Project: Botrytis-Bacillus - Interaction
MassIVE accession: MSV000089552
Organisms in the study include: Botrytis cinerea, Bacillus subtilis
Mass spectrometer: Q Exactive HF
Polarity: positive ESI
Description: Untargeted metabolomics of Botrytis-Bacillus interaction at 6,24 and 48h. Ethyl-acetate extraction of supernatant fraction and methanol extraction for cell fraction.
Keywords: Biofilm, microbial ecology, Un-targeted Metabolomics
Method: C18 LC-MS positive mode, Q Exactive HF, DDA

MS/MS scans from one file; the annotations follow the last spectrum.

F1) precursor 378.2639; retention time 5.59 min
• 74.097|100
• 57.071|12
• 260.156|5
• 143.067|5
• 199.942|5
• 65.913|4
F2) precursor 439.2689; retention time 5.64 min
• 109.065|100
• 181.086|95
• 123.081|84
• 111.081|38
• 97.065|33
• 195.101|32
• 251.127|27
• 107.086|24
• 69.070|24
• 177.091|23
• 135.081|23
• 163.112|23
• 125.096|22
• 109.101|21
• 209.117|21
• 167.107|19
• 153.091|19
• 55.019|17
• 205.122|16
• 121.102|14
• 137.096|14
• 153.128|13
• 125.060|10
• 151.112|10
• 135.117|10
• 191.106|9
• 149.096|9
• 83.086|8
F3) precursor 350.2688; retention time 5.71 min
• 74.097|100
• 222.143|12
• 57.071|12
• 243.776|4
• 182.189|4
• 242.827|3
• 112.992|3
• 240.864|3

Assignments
F1 (378.2639): Composition C22H36NO4+; not identified further.
Peak formulas, by exact mass: 74.097 C4H12N+ | 57.071 C4H9+
Structure candidates for C22H35NO4 [M+H]+, most likely first: 0.42 4-[11-(butylamino)-11-oxoundecoxy]benzoic acid, CCCCNC(=O)CCCCCCCCCCOc1ccc(C(=O)O)cc1 | 0.58 other
F2 (439.2689): Composition C24H39O7+; not identified further. Confidence 1.00.
Peak formulas, by exact mass: 251.127 C14H19O4+ | 209.117 C12H17O3+ | 205.122 C13H17O2+ | 195.101 C11H15O3+ | 191.106 C12H15O2+ | 181.086 C10H13O3+ | 177.091 C11H13O2+ | 167.107 C10H15O2+ | 163.112 C11H15O+ | 153.128 C10H17O+ | 153.091 C9H13O2+ | 151.112 C10H15O+ | 149.096 C10H13O+ | 137.096 C9H13O+ | 135.117 C10H15+ | 135.081 C9H11O+ | 125.096 C8H13O+ | 125.060 C7H9O2+ | 123.081 C8H11O+ | 121.102 C9H13+ | 111.081 C7H11O+ | 109.101 C8H13+ | 109.065 C7H9O+ | 107.086 C8H11+ | 97.065 C6H9O+ | 83.086 C6H11+ | 69.070 C5H9+ | 55.019 C3H3O+
F3 (350.2688): Composition C21H36NO3+; not identified further.
Peak formulas, by exact mass: 74.097 C4H12N+ | 57.071 C4H9+
